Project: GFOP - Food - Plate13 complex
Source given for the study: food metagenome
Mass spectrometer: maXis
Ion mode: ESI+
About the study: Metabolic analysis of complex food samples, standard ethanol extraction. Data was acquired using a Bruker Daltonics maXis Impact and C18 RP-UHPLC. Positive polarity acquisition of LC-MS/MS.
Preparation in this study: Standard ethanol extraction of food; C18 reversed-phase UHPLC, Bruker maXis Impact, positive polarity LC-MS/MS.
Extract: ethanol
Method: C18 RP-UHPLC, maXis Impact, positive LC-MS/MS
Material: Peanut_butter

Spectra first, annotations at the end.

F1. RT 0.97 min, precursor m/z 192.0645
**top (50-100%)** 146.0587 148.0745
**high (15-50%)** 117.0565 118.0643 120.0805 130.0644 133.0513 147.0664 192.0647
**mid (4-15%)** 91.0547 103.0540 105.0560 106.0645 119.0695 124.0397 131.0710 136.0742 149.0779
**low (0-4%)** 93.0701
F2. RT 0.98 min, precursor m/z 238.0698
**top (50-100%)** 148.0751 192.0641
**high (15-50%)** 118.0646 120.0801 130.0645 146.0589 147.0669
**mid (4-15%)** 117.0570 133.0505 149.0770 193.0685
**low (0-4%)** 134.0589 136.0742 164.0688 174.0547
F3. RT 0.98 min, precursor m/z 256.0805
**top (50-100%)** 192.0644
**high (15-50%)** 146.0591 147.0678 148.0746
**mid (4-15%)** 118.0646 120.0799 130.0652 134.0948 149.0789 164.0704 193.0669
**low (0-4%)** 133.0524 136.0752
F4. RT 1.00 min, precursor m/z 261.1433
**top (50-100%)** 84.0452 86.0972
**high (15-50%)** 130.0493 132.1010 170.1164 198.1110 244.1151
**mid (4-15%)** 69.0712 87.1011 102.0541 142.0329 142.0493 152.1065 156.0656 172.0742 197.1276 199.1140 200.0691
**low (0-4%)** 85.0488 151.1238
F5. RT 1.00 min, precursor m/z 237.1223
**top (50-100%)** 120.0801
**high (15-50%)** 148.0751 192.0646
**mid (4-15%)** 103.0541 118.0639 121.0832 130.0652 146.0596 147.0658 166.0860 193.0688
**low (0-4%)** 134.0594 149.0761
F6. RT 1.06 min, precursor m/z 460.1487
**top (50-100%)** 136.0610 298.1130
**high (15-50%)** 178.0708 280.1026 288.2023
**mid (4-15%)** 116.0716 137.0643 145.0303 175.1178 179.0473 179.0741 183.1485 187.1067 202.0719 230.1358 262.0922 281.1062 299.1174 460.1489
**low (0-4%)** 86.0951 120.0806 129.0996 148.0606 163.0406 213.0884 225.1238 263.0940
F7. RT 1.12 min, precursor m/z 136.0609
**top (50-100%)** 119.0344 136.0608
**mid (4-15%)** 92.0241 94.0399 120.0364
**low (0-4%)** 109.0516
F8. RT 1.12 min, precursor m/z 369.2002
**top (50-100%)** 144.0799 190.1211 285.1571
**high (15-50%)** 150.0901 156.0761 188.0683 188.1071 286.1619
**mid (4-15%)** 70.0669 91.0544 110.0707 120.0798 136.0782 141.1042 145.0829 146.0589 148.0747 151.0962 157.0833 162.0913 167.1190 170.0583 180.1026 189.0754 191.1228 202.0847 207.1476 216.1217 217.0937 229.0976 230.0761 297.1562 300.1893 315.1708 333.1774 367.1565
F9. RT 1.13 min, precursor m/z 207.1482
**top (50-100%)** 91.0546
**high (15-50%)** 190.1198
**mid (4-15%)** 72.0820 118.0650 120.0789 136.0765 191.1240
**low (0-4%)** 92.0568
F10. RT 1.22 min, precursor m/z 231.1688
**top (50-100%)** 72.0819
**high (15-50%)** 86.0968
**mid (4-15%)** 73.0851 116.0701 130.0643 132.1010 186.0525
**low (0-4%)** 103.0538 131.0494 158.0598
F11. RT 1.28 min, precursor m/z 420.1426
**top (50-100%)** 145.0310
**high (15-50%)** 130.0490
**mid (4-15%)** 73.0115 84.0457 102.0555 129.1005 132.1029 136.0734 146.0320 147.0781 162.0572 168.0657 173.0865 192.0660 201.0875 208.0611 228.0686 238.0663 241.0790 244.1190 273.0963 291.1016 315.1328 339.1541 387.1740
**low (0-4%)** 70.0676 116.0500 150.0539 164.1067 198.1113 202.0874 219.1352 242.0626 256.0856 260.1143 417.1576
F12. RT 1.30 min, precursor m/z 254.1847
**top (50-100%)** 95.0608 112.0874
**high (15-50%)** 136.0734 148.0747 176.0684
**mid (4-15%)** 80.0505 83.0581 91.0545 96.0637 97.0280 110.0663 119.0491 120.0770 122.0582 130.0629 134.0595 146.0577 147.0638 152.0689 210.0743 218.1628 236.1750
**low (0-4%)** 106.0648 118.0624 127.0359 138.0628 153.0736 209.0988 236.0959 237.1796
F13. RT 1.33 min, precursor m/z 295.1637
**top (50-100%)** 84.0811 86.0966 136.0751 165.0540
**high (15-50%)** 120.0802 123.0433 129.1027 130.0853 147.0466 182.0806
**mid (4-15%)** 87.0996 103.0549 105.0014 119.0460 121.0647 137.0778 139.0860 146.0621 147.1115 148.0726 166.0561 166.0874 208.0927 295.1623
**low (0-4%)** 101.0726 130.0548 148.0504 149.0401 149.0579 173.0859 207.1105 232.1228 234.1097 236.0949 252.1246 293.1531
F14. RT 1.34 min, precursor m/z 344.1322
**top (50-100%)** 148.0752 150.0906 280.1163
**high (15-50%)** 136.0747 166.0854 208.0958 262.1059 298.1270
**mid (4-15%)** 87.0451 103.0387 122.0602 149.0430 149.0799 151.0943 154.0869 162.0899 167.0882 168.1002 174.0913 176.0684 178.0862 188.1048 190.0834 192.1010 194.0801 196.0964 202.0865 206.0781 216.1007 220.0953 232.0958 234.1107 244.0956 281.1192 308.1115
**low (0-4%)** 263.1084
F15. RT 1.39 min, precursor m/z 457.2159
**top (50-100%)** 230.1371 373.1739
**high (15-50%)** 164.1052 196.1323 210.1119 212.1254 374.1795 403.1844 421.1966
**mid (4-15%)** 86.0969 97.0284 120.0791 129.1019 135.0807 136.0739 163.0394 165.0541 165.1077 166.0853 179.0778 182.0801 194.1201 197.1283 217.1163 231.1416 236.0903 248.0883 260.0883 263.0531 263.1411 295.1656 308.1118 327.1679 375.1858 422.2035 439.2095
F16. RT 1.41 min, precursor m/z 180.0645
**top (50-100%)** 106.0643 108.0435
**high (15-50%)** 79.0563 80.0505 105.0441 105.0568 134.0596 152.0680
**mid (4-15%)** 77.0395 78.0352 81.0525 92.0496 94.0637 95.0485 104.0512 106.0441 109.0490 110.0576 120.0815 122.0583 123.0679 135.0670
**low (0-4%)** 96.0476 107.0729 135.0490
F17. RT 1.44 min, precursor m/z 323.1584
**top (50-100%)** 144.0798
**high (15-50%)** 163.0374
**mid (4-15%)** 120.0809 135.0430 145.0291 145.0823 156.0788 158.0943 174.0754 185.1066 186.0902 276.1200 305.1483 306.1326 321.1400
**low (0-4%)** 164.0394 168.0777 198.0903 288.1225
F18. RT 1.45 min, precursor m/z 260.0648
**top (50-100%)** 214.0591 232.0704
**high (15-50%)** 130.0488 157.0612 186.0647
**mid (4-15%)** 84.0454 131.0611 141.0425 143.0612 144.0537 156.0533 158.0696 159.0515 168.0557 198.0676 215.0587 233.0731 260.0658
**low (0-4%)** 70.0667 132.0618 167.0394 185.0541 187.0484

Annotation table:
F1 (192.0645): Composition C10H10NO3+; not identified further. May be an in-source fragment of F2.
Fragment ions: 192.0647 C10H10NO3+ precursor; 148.0745 C9H10NO+ loss of CO2; 146.0587 C9H8NO+ loss of CH2O2; 136.0742 C8H10NO+ loss of C2O2; 130.0644 C9H8N+ loss of CH2O3; 124.0397 C6H6NO2+ loss of C4H4O; 120.0805 C8H10N+ loss of C2O3; 118.0643 C8H8N+ loss of C2H2O3; 106.0645 C7H8N+ loss of C3H2O3; 103.0540 C8H7+ loss of C2H3NO3; 91.0547 C7H7+
F2 (238.0698): Composition C11H12NO5+; not identified further.
Fragment ions: 192.0641 C10H10NO3+ loss of CH2O2; 148.0751 C9H10NO+ loss of C2H2O4; 146.0589 C9H8NO+ loss of C2H4O4; 133.0505 C5H9O4+; 130.0645 C9H8N+; 120.0801 C8H10N+; 118.0646 C8H8N+
F3 (256.0805): Composition C11H14NO6+; not identified further.
Fragment ions: 192.0644 C10H10NO3+ loss of CH2O2 + H2O; 164.0704 C9H10NO2+ loss of C2H4O4; 148.0746 C9H10NO+; 146.0591 C9H8NO+; 134.0948 C9H12N+; 130.0652 C9H8N+; 120.0799 C8H10N+; 118.0646 C8H8N+
F4 (261.1433): C11H20N2O5, [M+H]+: gamma-Glutamylleucine or an isomer (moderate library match). CC(C)CC(NC(=O)CCC(N)C(=O)O)C(=O)O. Class: Organic acids and derivatives > Carboxylic acids and derivatives.
Fragment ions: 244.1151 C11H18NO5+ loss of NH3; 198.1110 C10H16NO3+ loss of CH5NO2; 197.1276 C10H17N2O2+ loss of CH2O2 + H2O; 170.1164 C9H16NO2+ loss of C2H5NO3; 152.1065 C9H14NO+; 142.0493 C6H8NO3+; 132.1010 C6H14NO2+; 130.0493 C5H8NO3+; 86.0972 C5H12N+; 84.0452 C4H6NO+
F5 (237.1223): Composition C12H17N2O3+; not identified further.
Fragment ions: 192.0646 C10H10NO3+ loss of C2H7N; 166.0860 C9H12NO2+ loss of C3H5NO; 148.0751 C9H10NO+ loss of C3H7NO2; 146.0596 C9H8NO+ loss of C3H9NO2; 130.0652 C9H8N+; 120.0801 C8H10N+; 118.0639 C8H8N+; 103.0541 C8H7+
F6 (460.1487): Ion C17H26N5O8S+, likely [M+H]+ of C17H25N5O8S; structure open.
Ranked candidates for C17H25N5O8S [M+H]+: CSCC1OC(n2cnc3c(NCC(=O)C(O)C(O)C(O)CO)ncnc32)C(O)C1O (in silico): 0.20; something else: 0.80
Fragment ions: 460.1489 C17H26N5O8S+ precursor; 187.1067 C8H15N2O3+; 183.1485 C10H19N2O+; 175.1178 C6H15N4O2+; 145.0303 C6H9O2S+; 116.0716 C5H10NO2+
F7 (136.0609): Composition C5H6N5+; not identified further. Class: Imidazopyrimidines.
Fragment ions: 136.0608 C5H6N5+ precursor; 119.0344 C5H3N4+ loss of NH3; 94.0399 C4H4N3+ loss of CH2N2; 92.0241 C4H2N3+ loss of CH4N2
F8 (369.2002): Ion C18H29N2O6+, likely [M+H]+ of C18H28N2O6; structure open.
Ranked candidates for C18H28N2O6 [M+H]+: O=C(Cc1ccccc1)NCCCCNCC(=O)C(O)C(O)C(O)CO (in silico): 0.19; something else: 0.81
Fragment ions: 333.1774 C18H25N2O4+ loss of 2 H2O; 315.1708 C18H23N2O3+ loss of 3 H2O; 297.1562 C18H21N2O2+ loss of H8O4; 285.1571 C17H21N2O2+ loss of CH8O4; 216.1217 C10H18NO4+; 207.1476 C12H19N2O+; 202.0847 C12H12NO2+; 190.1211 C12H16NO+; 189.0754 C8H13O5+; 188.1071 C12H14NO+; 188.0683 C11H10NO2+; 180.1026 C10H14NO2+; 170.0583 C11H8NO+; 162.0913 C10H12NO+; 150.0901 C9H12NO+; 148.0747 C9H10NO+; 146.0589 C9H8NO+; 144.0799 C10H10N+; 120.0798 C8H10N+; 91.0544 C7H7+
F9 (207.1482): Ion C12H19N2O+, likely [M+H]+ of C12H18N2O; structure open. Class: Benzene and substituted derivatives.
Ranked candidates for C12H18N2O [M+H]+: N-(4-aminobutyl)-2-phenylacetamide, NCCCCNC(=O)Cc1ccccc1 (in silico): 0.21; something else: 0.79
Fragment ions: 190.1198 C12H16NO+ loss of NH3; 136.0765 C8H10NO+ loss of C4H9N; 120.0789 C8H10N+ loss of C4H9NO; 118.0650 C8H8N+ loss of C4H11NO; 91.0546 C7H7+; 72.0820 C4H10N+
F10 (231.1688): Ion C11H23N2O3+, likely [M+H]+ of C11H22N2O3; structure open. Class: Carboxylic acids and derivatives.
Fragment ions: 132.1010 C6H14NO2+ loss of C5H9NO; 116.0701 C5H10NO2+; 86.0968 C5H12N+; 72.0819 C4H10N+
F11 (420.1426): Ion C16H26N3O8S+, likely [M+H]+ of C16H25N3O8S; structure open. Class: Carboxylic acids and derivatives.
Ranked candidates for C16H25N3O8S [M+H]+: C=CCSCC(NC(=O)CCC(NC(=O)CCC(N)C(=O)O)C(=O)O)C(=O)O (in silico): 0.22; something else: 0.78
Fragment ions: 339.1541 C16H23N2O6+ loss of H3NO2S; 201.0875 C8H13N2O4+; 168.0657 C8H10NO3+; 162.0572 C6H12NO2S+; 145.0310 C6H9O2S+; 136.0734 C8H10NO+; 132.1029 C6H14NO2+; 130.0490 C5H8NO3+; 129.1005 C6H13N2O+; 102.0555 C4H8NO2+; 84.0457 C4H6NO+; 73.0115 C3H5S+
F12 (254.1847): Ion C13H24N3O2+, likely [M+H]+ of C13H23N3O2; structure open. Class: Fatty Acyls.
Ranked candidates for C13H23N3O2 [M+H]+: CCCCCC(O)CC(=O)NCCc1cnc[nH]1 (in silico): 0.13; something else: 0.87
Fragment ions: 236.1750 C13H22N3O+ loss of H2O; 218.1628 C13H20N3+ loss of 2 H2O; 152.0689 C8H10NO2+; 136.0734 C8H10NO+; 134.0595 C8H8NO+; 130.0629 C9H8N+; 122.0582 C7H8NO+; 120.0770 C3H10N3O2+; 119.0491 C8H7O+; 112.0874 C5H10N3+; 97.0280 C5H5O2+; 95.0608 C5H7N2+; 91.0545 C7H7+; 80.0505 C5H6N+
F13 (295.1637): Composition C15H23N2O4+; not identified further. Class: Carboxylic acids and derivatives.
Fragment ions: 295.1623 C15H23N2O4+ precursor; 182.0806 C9H12NO3+; 165.0540 C9H9O3+; 147.1115 C6H15N2O2+; 139.0860 C7H11N2O+; 136.0751 C8H10NO+; 130.0853 C6H12NO2+; 129.1027 C6H13N2O+; 123.0433 C7H7O2+; 121.0647 C8H9O+; 120.0802 C8H10N+; 119.0460 C3H7N2O3+; 103.0549 C8H7+; 86.0966 C5H12N+; 84.0811 C5H10N+
F14 (344.1322): Ion C15H22NO8+, likely [M+H]+ of C15H21NO8; structure open.
Fragment ions: 308.1115 C15H18NO6+ loss of 2 H2O; 298.1270 C14H20NO6+ loss of CH2O2; 280.1163 C14H18NO5+ loss of CH2O2 + H2O; 262.1059 C14H16NO4+ loss of CH6O4; 244.0956 C14H14NO3+; 234.1107 C13H16NO3+; 232.0958 C13H14NO3+; 220.0953 C12H14NO3+; 216.1007 C13H14NO2+; 208.0958 C11H14NO3+; 202.0865 C12H12NO2+; 196.0964 C10H14NO3+; 194.0801 C10H12NO3+; 192.1010 C11H14NO2+; 190.0834 C11H12NO2+; 188.1048 C12H14NO+; 178.0862 C10H12NO2+; 176.0684 C10H10NO2+; 174.0913 C11H12NO+; 168.1002 C9H14NO2+; 166.0854 C9H12NO2+; 162.0899 C10H12NO+; 154.0869 C8H12NO2+; 150.0906 C9H12NO+; 149.0430 C5H9O5+; 148.0752 C9H10NO+; 136.0747 C8H10NO+; 122.0602 C7H8NO+; 103.0387 C4H7O3+; 87.0451 C4H7O2+
F15 (457.2159): Ion C21H33N2O9+, likely [M+H]+ of C21H32N2O9; structure open. Class: Carboxylic acids and derivatives.
Fragment ions: 439.2095 C21H31N2O8+ loss of H2O; 421.1966 C21H29N2O7+ loss of 2 H2O; 403.1844 C21H27N2O6+ loss of 3 H2O; 373.1739 C20H25N2O5+ loss of CH8O4; 327.1679 C19H23N2O3+; 308.1118 C15H18NO6+; 295.1656 C15H23N2O4+; 263.1411 C19H19O+; 236.0903 C12H14NO4+; 230.1371 C11H20NO4+; 217.1163 C9H17N2O4+; 212.1254 C11H18NO3+; 210.1119 C11H16NO3+; 197.1283 C10H17N2O2+; 196.1323 C11H18NO2+; 182.0801 C9H12NO3+; 166.0853 C9H12NO2+; 165.0541 C9H9O3+; 164.1052 C10H14NO+; 163.0394 C9H7O3+; 136.0739 C8H10NO+; 135.0807 C9H11O+; 129.1019 C6H13N2O+; 120.0791 C8H10N+; 97.0284 C5H5O2+; 86.0969 C5H12N+
F16 (180.0645): Ion C9H10NO3+, likely [M+H]+ of C9H9NO3; structure open.
Ranked candidates for C9H9NO3 [M+H]+: CC1C(=O)OCc2ccc(C=O)n21: 0.18; something else: 0.82
Fragment ions: 152.0680 C8H10NO2+ loss of CO; 134.0596 C8H8NO+ loss of CH2O2; 122.0583 C7H8NO+ loss of C2H2O2; 108.0435 C6H6NO+ loss of C3H4O2; 106.0643 C7H8N+ loss of C2H2O3; 95.0485 C6H7O+ loss of C3H3NO2; 94.0637 C6H8N+ loss of C3H2O3; 92.0496 C6H6N+ loss of C3H4O3; 80.0505 C5H6N+; 78.0352 C5H4N+; 77.0395 C6H5+
F17 (323.1584): Ion C16H23N2O5+, likely [M+H]+ of C16H22N2O5; structure open.
Fragment ions: 306.1326 C16H20NO5+ loss of NH3; 305.1483 C16H21N2O4+ loss of H2O; 276.1200 C15H18NO4+ loss of CH5NO; 186.0902 C12H12NO+; 185.1066 C12H13N2+; 174.0754 C7H12NO4+; 163.0374 C9H7O3+; 158.0943 C11H12N+; 156.0788 C11H10N+; 145.0291 C9H5O2+; 144.0798 C10H10N+; 135.0430 C8H7O2+; 120.0809 C8H10N+
F18 (260.0648): Ion C12H10N3O4+, likely [M+H]+ of C12H9N3O4; structure open.
Fragment ions: 260.0658 C12H10N3O4+ precursor; 232.0704 C11H10N3O3+ loss of CO; 214.0591 C11H8N3O2+ loss of CH2O2; 186.0647 C10H8N3O+ loss of C2H2O3; 168.0557 C10H6N3+ loss of C2H4O4; 158.0696 C9H8N3+; 156.0533 C9H6N3+; 144.0537 C8H6N3+; 143.0612 C9H7N2+; 141.0425 C9H5N2+; 131.0611 C8H7N2+; 84.0454 C4H6NO+
